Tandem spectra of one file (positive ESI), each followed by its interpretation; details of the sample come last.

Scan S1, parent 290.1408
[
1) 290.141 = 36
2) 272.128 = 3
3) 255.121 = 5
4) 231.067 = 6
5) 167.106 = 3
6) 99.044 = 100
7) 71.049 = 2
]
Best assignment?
The ion is C13H24NO4S+. Elutes at 244 s.
Peak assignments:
- 99.044: C5H7O2+ (C8H17NO2S lost)
- 231.067: C10H15O4S+ (C3H9N lost)
- 290.141: C13H24NO4S+ precursor

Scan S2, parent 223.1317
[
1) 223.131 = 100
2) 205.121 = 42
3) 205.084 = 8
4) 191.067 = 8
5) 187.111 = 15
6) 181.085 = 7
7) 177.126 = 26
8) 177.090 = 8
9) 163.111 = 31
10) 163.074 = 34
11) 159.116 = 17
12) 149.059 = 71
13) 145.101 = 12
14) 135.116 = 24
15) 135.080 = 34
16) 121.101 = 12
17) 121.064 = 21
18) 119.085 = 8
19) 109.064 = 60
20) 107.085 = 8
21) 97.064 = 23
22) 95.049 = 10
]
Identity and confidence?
The ion is C13H19O3+. Elutes at 244 s.
Peak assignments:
- 95.049: C6H7O+ (C7H12O2 lost)
- 97.064: C6H9O+ (C7H10O2 lost)
- 107.085: C8H11+ (C5H8O3 lost)
- 109.064: C7H9O+ (C6H10O2 lost)
- 119.085: C9H11+ (C4H8O3 lost)
- 121.064: C8H9O+ (C5H10O2 lost)
- 121.101: C9H13+ (C4H6O3 lost)
- 135.080: C9H11O+ (C4H8O2 lost)
- 135.116: C10H15+ (C3H4O3 lost)
- 145.101: C11H13+ (C2H6O3 lost)
- 149.059: C9H9O2+ (C4H10O lost)
- 159.116: C12H15+ (CH2O2 + H2O lost)
- 163.074: C10H11O2+ (C3H8O lost)
- 163.111: C11H15O+ (C2H4O2 lost)
- 177.090: C11H13O2+ (C2H6O lost)
- 177.126: C12H17O+ (CH2O2 lost)
- 181.085: C10H13O3+ (C3H6 lost)
- 187.111: C13H15O+ (2 H2O lost)
- 205.121: C13H17O2+ (H2O lost)
- 223.131: C13H19O3+ precursor

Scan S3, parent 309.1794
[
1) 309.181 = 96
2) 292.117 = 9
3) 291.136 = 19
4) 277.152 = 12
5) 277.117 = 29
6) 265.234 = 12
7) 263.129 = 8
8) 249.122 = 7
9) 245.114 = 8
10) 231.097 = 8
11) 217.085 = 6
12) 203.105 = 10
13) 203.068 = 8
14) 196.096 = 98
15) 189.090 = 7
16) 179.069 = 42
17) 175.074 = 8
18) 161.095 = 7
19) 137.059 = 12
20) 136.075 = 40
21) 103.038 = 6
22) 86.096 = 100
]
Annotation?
Likely formula C16H24N2O4 ([M+H]+, ion C16H25N2O4+). Class: Carboxylic acids and derivatives. Elutes at 245 s.
Chance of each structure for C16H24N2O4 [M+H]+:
- COC(=O)C(Cc1ccc(O)cc1)NC(=O)C(N)CC(C)C: 18%
- something else: 82%
Peak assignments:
- 86.096: C5H12N+
- 103.038: C4H7O3+
- 136.075: C8H10NO+ (C8H15NO3 lost)
- 137.059: C8H9O2+ (C8H16N2O2 lost)
- 161.095: C11H13O+ (C5H12N2O3 lost)
- 175.074: C11H11O2+ (C5H14N2O2 lost)
- 179.069: C10H11O3+ (C6H14N2O lost)
- 189.090: C12H13O2+ (C4H12N2O2 lost)
- 196.096: C10H14NO3+ (C6H11NO lost)
- 203.105: C13H15O2+ (C3H10N2O2 lost)
- 217.085: C13H13O3+ (C3H12N2O lost)
- 249.122: C13H17N2O3+ (C3H8O lost)
- 277.152: C15H21N2O3+ (CH4O lost)
- 309.181: C16H25N2O4+ precursor

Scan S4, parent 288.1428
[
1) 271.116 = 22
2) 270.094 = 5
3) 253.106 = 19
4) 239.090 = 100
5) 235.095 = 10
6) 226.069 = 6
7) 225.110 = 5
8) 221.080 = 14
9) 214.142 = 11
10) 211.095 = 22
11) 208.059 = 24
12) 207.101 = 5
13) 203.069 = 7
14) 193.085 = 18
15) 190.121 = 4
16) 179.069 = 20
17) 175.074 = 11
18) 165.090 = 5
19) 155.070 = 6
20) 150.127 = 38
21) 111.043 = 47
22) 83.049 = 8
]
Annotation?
The ion is C13H22NO6+. Elutes at 245 s.
Peak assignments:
- 83.049: C5H7O+
- 111.043: C6H7O2+ (C7H15NO4 lost)
- 150.127: C10H16N+ (C3H6O6 lost)
- 155.070: C8H11O3+ (C5H11NO3 lost)
- 165.090: C10H13O2+ (C3H9NO4 lost)
- 175.074: C11H11O2+ (C2H11NO4 lost)
- 179.069: C10H11O3+ (C3H11NO3 lost)
- 190.121: C12H16NO+ (CH6O5 lost)
- 193.085: C11H13O3+ (C2H9NO3 lost)
- 203.069: C12H11O3+ (CH11NO3 lost)
- 207.101: C12H15O3+ (CH7NO3 lost)
- 208.059: C10H10NO4+ (C3H12O2 lost)
- 211.095: C11H15O4+ (C2H7NO2 lost)
- 214.142: C11H20NO3+ (C2H2O3 lost)
- 221.080: C12H13O4+ (CH9NO2 lost)
- 225.110: C12H17O4+ (CH5NO2 lost)
- 226.069: C10H12NO5+ (C3H10O lost)
- 235.095: C13H15O4+ (2 H2O + NH3 lost)
- 239.090: C12H15O5+ (CH7NO lost)
- 253.106: C13H17O5+ (H2O + NH3 lost)
- 271.116: C13H19O6+ (NH3 lost)

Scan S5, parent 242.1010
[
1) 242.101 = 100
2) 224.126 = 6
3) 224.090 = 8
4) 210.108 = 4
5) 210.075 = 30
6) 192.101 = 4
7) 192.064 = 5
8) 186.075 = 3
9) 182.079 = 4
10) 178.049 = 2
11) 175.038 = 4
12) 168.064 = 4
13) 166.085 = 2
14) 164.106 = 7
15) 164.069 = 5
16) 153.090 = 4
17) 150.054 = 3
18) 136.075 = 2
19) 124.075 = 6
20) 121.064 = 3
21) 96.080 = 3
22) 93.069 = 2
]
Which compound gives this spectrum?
The ion is C11H16NO5+. Elutes at 245 s.
Peak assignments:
- 93.069: C7H9+ (C4H7NO5 lost)
- 96.080: C6H10N+ (C5H6O5 lost)
- 121.064: C8H9O+ (C3H7NO4 lost)
- 124.075: C7H10NO+ (C4H6O4 lost)
- 136.075: C8H10NO+ (C3H6O4 lost)
- 150.054: C8H8NO2+ (C3H8O3 lost)
- 153.090: C9H13O2+ (C2H3NO3 lost)
- 164.106: C10H14NO+ (CH2O4 lost)
- 166.085: C9H12NO2+ (C2H4O3 lost)
- 168.064: C8H10NO3+ (C3H6O2 lost)
- 175.038: C10H7O3+ (CH9NO2 lost)
- 178.049: C9H8NO3+ (C2H8O2 lost)
- 186.075: C8H12NO4+ (C3H4O lost)
- 192.064: C10H10NO3+ (CH6O2 lost)
- 210.075: C10H12NO4+ (CH4O lost)
- 224.090: C11H14NO4+ (H2O lost)
- 242.101: C11H16NO5+ precursor

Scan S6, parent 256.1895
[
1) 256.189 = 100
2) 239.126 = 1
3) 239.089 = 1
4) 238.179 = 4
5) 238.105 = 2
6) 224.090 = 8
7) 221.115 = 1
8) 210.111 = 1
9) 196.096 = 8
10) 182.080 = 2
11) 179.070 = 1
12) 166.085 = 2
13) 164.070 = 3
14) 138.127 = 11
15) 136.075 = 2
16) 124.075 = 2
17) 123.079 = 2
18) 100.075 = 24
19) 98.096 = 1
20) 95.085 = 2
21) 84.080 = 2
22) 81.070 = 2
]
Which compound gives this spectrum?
The ion is C14H26NO3+. Elutes at 247 s.
Peak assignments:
- 81.070: C6H9+ (C8H17NO3 lost)
- 84.080: C5H10N+ (C9H16O3 lost)
- 95.085: C7H11+ (C7H15NO3 lost)
- 98.096: C6H12N+ (C8H14O3 lost)
- 100.075: C5H10NO+ (C9H16O2 lost)
- 123.079: C8H11O+ (C6H15NO2 lost)
- 124.075: C7H10NO+ (C7H16O2 lost)
- 136.075: C8H10NO+ (C6H16O2 lost)
- 138.127: C9H16N+ (C5H10O3 lost)
- 238.179: C14H24NO2+ (H2O lost)
- 256.189: C14H26NO3+ precursor

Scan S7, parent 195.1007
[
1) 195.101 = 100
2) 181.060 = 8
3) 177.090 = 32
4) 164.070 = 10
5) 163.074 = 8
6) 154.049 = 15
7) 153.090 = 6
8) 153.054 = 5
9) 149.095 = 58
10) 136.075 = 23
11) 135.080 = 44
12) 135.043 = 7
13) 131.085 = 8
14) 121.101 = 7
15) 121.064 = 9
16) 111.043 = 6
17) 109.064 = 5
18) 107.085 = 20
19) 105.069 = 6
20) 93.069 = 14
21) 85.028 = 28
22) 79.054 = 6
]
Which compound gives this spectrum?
The ion is C11H15O3+. Elutes at 248 s.
Peak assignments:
- 79.054: C6H7+ (C5H8O3 lost)
- 85.028: C4H5O2+ (C7H10O lost)
- 93.069: C7H9+ (C4H6O3 lost)
- 105.069: C8H9+ (C3H6O3 lost)
- 107.085: C8H11+ (C3H4O3 lost)
- 109.064: C7H9O+ (C4H6O2 lost)
- 111.043: C6H7O2+ (C5H8O lost)
- 121.064: C8H9O+ (C3H6O2 lost)
- 121.101: C9H13+ (C2H2O3 lost)
- 131.085: C10H11+ (CH2O2 + H2O lost)
- 135.043: C8H7O2+ (C3H8O lost)
- 135.080: C9H11O+ (C2H4O2 lost)
- 149.095: C10H13O+ (CH2O2 lost)
- 153.054: C8H9O3+ (C3H6 lost)
- 153.090: C9H13O2+ (C2H2O lost)
- 163.074: C10H11O2+ (CH4O lost)
- 177.090: C11H13O2+ (H2O lost)
- 195.101: C11H15O3+ precursor

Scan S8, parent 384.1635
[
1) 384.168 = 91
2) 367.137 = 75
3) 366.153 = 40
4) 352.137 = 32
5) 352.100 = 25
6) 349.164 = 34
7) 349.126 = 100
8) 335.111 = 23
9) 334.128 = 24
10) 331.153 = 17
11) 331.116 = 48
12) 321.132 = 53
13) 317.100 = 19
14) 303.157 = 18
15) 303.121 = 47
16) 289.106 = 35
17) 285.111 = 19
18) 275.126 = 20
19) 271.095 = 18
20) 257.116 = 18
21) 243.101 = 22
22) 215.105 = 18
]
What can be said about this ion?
Unknown. Elutes at 249 s.

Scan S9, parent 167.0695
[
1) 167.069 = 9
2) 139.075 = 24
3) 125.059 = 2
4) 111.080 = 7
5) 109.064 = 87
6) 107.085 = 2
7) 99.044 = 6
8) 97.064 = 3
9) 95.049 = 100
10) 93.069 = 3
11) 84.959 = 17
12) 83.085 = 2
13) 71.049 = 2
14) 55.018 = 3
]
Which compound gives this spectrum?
The ion is C9H11O3+. Elutes at 250 s.
Peak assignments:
- 95.049: C6H7O+ (C3H4O2 lost)
- 99.044: C5H7O2+ (C4H4O lost)
- 109.064: C7H9O+ (C2H2O2 lost)
- 111.080: C7H11O+ (C2O2 lost)
- 139.075: C8H11O2+ (CO lost)
- 167.069: C9H11O3+ precursor

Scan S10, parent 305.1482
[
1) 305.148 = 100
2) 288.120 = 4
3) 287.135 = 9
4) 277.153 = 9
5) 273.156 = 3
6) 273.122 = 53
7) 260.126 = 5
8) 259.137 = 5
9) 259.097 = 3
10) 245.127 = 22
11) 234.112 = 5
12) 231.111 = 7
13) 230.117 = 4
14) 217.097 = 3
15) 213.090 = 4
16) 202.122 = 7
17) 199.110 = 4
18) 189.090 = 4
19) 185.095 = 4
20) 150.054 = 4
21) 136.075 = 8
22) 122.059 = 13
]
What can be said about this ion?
Likely formula C16H20N2O4 ([M+H]+, ion C16H21N2O4+). Elutes at 250 s.
Peak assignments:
- 122.059: C7H8NO+ (C9H13NO3 lost)
- 136.075: C8H10NO+ (C8H11NO3 lost)
- 150.054: C8H8NO2+ (C8H13NO2 lost)
- 185.095: C13H13O+ (C3H8N2O3 lost)
- 189.090: C12H13O2+ (C4H8N2O2 lost)
- 199.110: C14H15O+ (C2H6N2O3 lost)
- 202.122: C13H16NO+ (C3H5NO3 lost)
- 213.090: C14H13O2+ (C2H8N2O2 lost)
- 230.117: C14H16NO2+ (C2H5NO2 lost)
- 231.111: C13H15N2O2+ (C3H6O2 lost)
- 234.112: C13H16NO3+ (C3H5NO lost)
- 245.127: C14H17N2O2+ (C2H4O2 lost)
- 260.126: C15H18NO3+ (CH3NO lost)
- 273.122: C15H17N2O3+ (CH4O lost)
- 277.153: C15H21N2O3+ (CO lost)
- 305.148: C16H21N2O4+ precursor

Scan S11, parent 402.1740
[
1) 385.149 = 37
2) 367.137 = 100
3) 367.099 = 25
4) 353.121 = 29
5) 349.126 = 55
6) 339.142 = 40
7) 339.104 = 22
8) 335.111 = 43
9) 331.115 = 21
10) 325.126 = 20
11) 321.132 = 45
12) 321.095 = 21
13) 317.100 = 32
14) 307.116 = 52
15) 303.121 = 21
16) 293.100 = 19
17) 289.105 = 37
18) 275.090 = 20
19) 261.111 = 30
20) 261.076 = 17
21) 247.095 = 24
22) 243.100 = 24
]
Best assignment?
Unassigned. Elutes at 250 s.

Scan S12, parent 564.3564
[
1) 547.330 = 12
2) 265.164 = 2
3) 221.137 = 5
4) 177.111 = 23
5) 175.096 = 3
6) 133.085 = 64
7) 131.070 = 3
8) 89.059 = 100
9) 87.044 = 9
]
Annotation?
C24H50O13, seen as [M+NH4]+. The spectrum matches dodecaethylene glycol, OCCOCCOCCOCCOCCOCCOCCOCCOCCOCCOCCOCCO (MSI level 2). Isomers are not excluded. (Organic oxygen compounds > Organooxygen compounds). Elutes at 251 s.
Peak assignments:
- 87.044: C4H7O2+
- 89.059: C4H9O2+ (piece *CCOCCO)
- 131.070: C6H11O3+
- 133.085: C6H13O3+ (piece *CCOCCOCCO)
- 175.096: C8H15O4+
- 177.111: C8H17O4+ (piece *CCOCCOCCOCCO)
- 221.137: C10H21O5+ (piece *CCOCCOCCOCCOCCO)
- 265.164: C12H25O6+ (piece *CCOCCOCCOCCOCCOCCO)
- 547.330: C24H51O13+ (NH3 lost)

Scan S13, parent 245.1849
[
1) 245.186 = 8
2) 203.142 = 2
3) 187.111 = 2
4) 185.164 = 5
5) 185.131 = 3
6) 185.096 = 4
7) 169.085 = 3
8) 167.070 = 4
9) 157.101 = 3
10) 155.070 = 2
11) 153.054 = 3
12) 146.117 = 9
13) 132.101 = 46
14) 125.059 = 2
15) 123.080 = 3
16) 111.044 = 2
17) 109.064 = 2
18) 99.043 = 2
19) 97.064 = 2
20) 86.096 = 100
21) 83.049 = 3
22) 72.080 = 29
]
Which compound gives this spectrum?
Likely formula C12H24N2O3 ([M+H]+, ion C12H25N2O3+). Class: Carboxylic acids and derivatives. Elutes at 251 s.
Chance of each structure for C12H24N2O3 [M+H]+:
- Leucylleucine, CC(C)CC(N)C(=O)NC(CC(C)C)C(=O)O: 14%
- H-Leu-Ile-OH, CCC(C)C(NC(=O)C(N)CC(C)C)C(=O)O: 3%
- something else: 83%
Peak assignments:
- 72.080: C4H10N+ (C8H15NO3 lost)
- 86.096: C5H12N+ (C7H13NO3 lost)
- 132.101: C6H14NO2+ (C6H11NO lost)
- 146.117: C7H16NO2+ (C5H9NO lost)
- 185.164: C10H21N2O+ (C2H4O2 lost)
- 245.186: C12H25N2O3+ precursor

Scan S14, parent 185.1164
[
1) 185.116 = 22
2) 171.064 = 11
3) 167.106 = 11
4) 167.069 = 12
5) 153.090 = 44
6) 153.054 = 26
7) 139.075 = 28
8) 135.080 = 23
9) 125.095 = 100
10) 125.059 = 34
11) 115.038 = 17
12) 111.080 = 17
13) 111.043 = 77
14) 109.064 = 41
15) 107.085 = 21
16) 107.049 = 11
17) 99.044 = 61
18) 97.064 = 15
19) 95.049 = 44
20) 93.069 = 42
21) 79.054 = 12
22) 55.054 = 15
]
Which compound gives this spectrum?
Likely formula C10H16O3 ([M+H]+, ion C10H17O3+). Elutes at 251 s.
Peak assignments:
- 55.054: C4H7+ (C6H10O3 lost)
- 79.054: C6H7+ (C4H10O3 lost)
- 93.069: C7H9+ (C3H8O3 lost)
- 95.049: C6H7O+ (C4H10O2 lost)
- 97.064: C6H9O+ (C4H8O2 lost)
- 99.044: C5H7O2+ (C5H10O lost)
- 107.049: C7H7O+ (C3H10O2 lost)
- 107.085: C8H11+ (C2H6O3 lost)
- 109.064: C7H9O+ (C3H8O2 lost)
- 111.043: C6H7O2+ (C4H10O lost)
- 111.080: C7H11O+ (C3H6O2 lost)
- 115.038: C5H7O3+ (C5H10 lost)
- 125.059: C7H9O2+ (C3H8O lost)
- 125.095: C8H13O+ (C2H4O2 lost)
- 135.080: C9H11O+ (CH6O2 lost)
- 139.075: C8H11O2+ (C2H6O lost)
- 153.090: C9H13O2+ (CH4O lost)
- 167.106: C10H15O2+ (H2O lost)
- 185.116: C10H17O3+ precursor

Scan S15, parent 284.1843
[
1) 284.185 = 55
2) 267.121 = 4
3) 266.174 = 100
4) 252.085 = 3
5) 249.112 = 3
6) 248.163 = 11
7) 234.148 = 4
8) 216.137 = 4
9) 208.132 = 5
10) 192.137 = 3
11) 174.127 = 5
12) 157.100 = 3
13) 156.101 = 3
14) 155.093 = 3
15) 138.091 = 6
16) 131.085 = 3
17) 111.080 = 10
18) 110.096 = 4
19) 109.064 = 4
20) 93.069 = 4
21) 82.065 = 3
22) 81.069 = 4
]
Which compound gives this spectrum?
The ion is C15H26NO4+. Elutes at 251 s.
Peak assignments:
- 81.069: C6H9+
- 93.069: C7H9+ (C8H17NO4 lost)
- 110.096: C7H12N+ (C8H14O4 lost)
- 111.080: C7H11O+ (C8H15NO3 lost)
- 138.091: C8H12NO+ (C7H14O3 lost)
- 174.127: C12H16N+ (C3H10O4 lost)
- 208.132: C12H18NO2+ (C3H8O2 lost)
- 234.148: C14H20NO2+ (CH6O2 lost)
- 248.163: C15H22NO2+ (2 H2O lost)
- 266.174: C15H24NO3+ (H2O lost)
- 284.185: C15H26NO4+ precursor

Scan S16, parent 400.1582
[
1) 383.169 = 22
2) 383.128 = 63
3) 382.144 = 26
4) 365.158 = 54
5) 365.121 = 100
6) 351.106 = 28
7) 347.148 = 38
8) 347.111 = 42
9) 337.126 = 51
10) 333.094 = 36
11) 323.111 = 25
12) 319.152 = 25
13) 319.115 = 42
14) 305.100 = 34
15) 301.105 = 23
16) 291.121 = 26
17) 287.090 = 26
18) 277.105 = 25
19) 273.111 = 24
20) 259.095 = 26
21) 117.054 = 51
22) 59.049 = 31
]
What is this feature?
Likely formula C18H22O9 ([M+NH4]+, ion C18H26NO9+). Elutes at 251 s.
Peak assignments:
- 59.049: C3H7O+
- 117.054: C5H9O3+
- 259.095: C15H15O4+ (C3H11NO5 lost)
- 273.111: C16H17O4+ (C2H9NO5 lost)
- 277.105: C15H17O5+ (C3H9NO4 lost)
- 287.090: C16H15O5+ (C2H11NO4 lost)
- 291.121: C16H19O5+ (C2H7NO4 lost)
- 301.105: C17H17O5+ (CH9NO4 lost)
- 305.100: C16H17O6+ (C2H9NO3 lost)
- 323.111: C16H19O7+ (C2H7NO2 lost)
- 333.094: C17H17O7+ (CH9NO2 lost)
- 337.126: C17H21O7+ (CH5NO2 lost)
- 347.111: C18H19O7+ (2 H2O + NH3 lost)
- 351.106: C17H19O8+ (CH7NO lost)
- 365.121: C18H21O8+ (H2O + NH3 lost)

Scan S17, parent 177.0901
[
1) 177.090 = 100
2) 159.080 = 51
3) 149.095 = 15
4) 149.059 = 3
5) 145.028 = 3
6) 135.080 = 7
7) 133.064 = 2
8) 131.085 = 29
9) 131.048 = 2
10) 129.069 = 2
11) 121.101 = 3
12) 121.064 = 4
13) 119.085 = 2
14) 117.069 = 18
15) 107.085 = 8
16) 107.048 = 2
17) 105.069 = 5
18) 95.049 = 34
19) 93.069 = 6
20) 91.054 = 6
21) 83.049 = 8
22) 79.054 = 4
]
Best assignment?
The ion is C11H13O2+. Elutes at 252 s.
Peak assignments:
- 79.054: C6H7+ (C5H6O2 lost)
- 83.049: C5H7O+ (C6H6O lost)
- 91.054: C7H7+ (C4H6O2 lost)
- 93.069: C7H9+ (C4H4O2 lost)
- 95.049: C6H7O+ (C5H6O lost)
- 105.069: C8H9+ (C3H4O2 lost)
- 107.085: C8H11+ (C3H2O2 lost)
- 117.069: C9H9+ (C2H4O2 lost)
- 121.064: C8H9O+ (C3H4O lost)
- 121.101: C9H13+ (C2O2 lost)
- 131.085: C10H11+ (CH2O2 lost)
- 135.080: C9H11O+ (C2H2O lost)
- 149.059: C9H9O2+ (C2H4 lost)
- 149.095: C10H13O+ (CO lost)
- 159.080: C11H11O+ (H2O lost)
- 177.090: C11H13O2+ precursor

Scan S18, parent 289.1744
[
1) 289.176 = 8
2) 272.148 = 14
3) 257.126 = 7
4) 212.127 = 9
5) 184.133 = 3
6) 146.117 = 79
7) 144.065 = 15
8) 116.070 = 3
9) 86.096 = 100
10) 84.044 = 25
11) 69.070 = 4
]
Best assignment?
Likely formula C13H24N2O5 ([M+H]+, ion C13H25N2O5+). Class: Carboxylic acids and derivatives. Elutes at 252 s.
Chance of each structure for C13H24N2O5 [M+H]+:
- COC(=O)C(N)CCC(=O)NC(CC(C)C)C(=O)OC (in silico): 13%
- something else: 87%
Peak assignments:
- 84.044: C4H6NO+
- 86.096: C5H12N+
- 144.065: C6H10NO3+ (C7H15NO2 lost)
- 146.117: C7H16NO2+ (C6H9NO3 lost)
- 212.127: C11H18NO3+ (C2H7NO2 lost)
- 272.148: C13H22NO5+ (NH3 lost)
- 289.176: C13H25N2O5+ precursor

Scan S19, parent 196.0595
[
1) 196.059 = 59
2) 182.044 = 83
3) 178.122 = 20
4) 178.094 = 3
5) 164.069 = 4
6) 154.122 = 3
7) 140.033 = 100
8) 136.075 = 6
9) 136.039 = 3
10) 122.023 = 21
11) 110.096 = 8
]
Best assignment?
Likely formula C9H9NO4 ([M+H]+, ion C9H10NO4+). Class: Pyridines and derivatives. Elutes at 253 s.
Chance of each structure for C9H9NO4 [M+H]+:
- COC(=O)c1cccc(C(=O)OC)n1: 37%
- something else: 63%
Peak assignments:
- 122.023: C6H4NO2+ (C3H6O2 lost)
- 140.033: C6H6NO3+ (C3H4O lost)
- 182.044: C8H8NO4+ (CH2 lost)
- 196.059: C9H10NO4+ precursor

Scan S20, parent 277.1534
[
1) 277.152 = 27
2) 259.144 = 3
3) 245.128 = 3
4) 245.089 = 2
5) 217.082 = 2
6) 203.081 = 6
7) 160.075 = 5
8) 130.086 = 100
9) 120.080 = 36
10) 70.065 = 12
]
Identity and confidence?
The ion is C15H21N2O3+. Class: Carboxylic acids and derivatives. Elutes at 253 s.
Peak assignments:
- 70.065: C4H8N+
- 120.080: C8H10N+ (C7H11NO3 lost)
- 130.086: C6H12NO2+ (C9H9NO lost)
- 160.075: C10H10NO+ (C5H11NO2 lost)
- 277.152: C15H21N2O3+ precursor

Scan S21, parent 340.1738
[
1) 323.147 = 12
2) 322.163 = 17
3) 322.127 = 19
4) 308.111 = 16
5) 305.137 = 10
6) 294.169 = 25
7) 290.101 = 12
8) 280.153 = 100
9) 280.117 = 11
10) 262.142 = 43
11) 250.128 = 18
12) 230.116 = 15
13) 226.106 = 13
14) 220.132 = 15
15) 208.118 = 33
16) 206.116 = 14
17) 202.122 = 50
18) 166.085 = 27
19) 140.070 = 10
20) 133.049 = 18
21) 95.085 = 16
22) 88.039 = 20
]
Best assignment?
Unassigned. Elutes at 253 s.

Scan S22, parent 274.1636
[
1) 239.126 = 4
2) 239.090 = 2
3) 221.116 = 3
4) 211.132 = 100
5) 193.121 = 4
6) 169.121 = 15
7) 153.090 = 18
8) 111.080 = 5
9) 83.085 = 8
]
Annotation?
The ion is C13H24NO5+. Elutes at 254 s.
Peak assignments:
- 83.085: C6H11+ (C7H13NO5 lost)
- 111.080: C7H11O+ (C6H13NO4 lost)
- 153.090: C9H13O2+ (C4H11NO3 lost)
- 169.121: C10H17O2+ (C3H7NO3 lost)
- 193.121: C12H17O2+ (CH7NO3 lost)
- 211.132: C12H19O3+ (CH5NO2 lost)
- 239.126: C13H19O4+ (H2O + NH3 lost)

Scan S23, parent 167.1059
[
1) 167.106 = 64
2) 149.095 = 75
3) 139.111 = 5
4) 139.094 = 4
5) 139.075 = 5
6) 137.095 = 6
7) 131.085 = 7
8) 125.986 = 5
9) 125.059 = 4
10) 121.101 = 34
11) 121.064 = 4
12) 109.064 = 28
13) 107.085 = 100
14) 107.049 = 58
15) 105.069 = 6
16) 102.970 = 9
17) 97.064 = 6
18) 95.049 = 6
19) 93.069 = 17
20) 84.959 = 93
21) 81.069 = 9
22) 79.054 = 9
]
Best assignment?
The ion is C10H15O2+. May be an in-source fragment. Elutes at 254 s.
Peak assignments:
- 79.054: C6H7+ (C4H8O2 lost)
- 81.069: C6H9+ (C4H6O2 lost)
- 93.069: C7H9+ (C3H6O2 lost)
- 95.049: C6H7O+ (C4H8O lost)
- 97.064: C6H9O+ (C4H6O lost)
- 105.069: C8H9+ (C2H6O2 lost)
- 107.049: C7H7O+ (C3H8O lost)
- 107.085: C8H11+ (C2H4O2 lost)
- 109.064: C7H9O+ (C3H6O lost)
- 121.101: C9H13+ (CH2O2 lost)
- 131.085: C10H11+ (2 H2O lost)
- 137.095: C9H13O+ (CH2O lost)
- 139.075: C8H11O2+ (C2H4 lost)
- 139.111: C9H15O+ (CO lost)
- 149.095: C10H13O+ (H2O lost)
- 167.106: C10H15O2+ precursor

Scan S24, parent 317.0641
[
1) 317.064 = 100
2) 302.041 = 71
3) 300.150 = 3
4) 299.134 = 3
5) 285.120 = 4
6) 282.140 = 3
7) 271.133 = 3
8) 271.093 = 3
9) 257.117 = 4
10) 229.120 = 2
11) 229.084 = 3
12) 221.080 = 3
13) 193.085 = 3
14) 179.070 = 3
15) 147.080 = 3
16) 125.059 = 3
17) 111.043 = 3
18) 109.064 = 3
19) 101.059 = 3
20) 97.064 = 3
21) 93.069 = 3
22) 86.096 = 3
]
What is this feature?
The ion is C16H13O7+. Elutes at 254 s.
Peak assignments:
- 302.041: C15H10O7+•
- 317.064: C16H13O7+ precursor

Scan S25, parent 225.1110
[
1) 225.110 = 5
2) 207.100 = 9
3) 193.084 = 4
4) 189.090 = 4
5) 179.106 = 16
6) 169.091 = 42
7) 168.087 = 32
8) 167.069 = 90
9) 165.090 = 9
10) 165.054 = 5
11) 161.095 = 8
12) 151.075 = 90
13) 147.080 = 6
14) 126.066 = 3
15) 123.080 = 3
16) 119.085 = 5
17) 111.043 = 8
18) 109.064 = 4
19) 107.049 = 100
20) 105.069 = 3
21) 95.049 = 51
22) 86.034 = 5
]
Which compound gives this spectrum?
The ion is C12H17O4+. Elutes at 255 s.
Peak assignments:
- 95.049: C6H7O+ (C6H10O3 lost)
- 107.049: C7H7O+ (C5H10O3 lost)
- 111.043: C6H7O2+ (C6H10O2 lost)
- 119.085: C9H11+ (C3H6O4 lost)
- 147.080: C10H11O+ (C2H6O3 lost)
- 151.075: C9H11O2+ (C3H6O2 lost)
- 161.095: C11H13O+ (CH2O2 + H2O lost)
- 165.054: C9H9O3+ (C3H8O lost)
- 165.090: C10H13O2+ (C2H4O2 lost)
- 167.069: C9H11O3+ (C3H6O lost)
- 179.106: C11H15O2+ (CH2O2 lost)
- 189.090: C12H13O2+ (2 H2O lost)
- 207.100: C12H15O3+ (H2O lost)
- 225.110: C12H17O4+ precursor

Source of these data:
Listed for the study as a whole: environmental samples, Synechococcus
Instrument: Q Exactive Plus
Study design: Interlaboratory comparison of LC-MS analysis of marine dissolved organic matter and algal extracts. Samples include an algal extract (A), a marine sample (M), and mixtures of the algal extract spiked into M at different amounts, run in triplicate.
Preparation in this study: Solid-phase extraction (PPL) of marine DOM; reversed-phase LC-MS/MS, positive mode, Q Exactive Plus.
Material: marine dissolved organic matter mixed with algal extract
Method: positive mode MS2, Q Exactive Plus
Project: DOM Inter-Laboratory-LCMS-2021-Lab030
MassIVE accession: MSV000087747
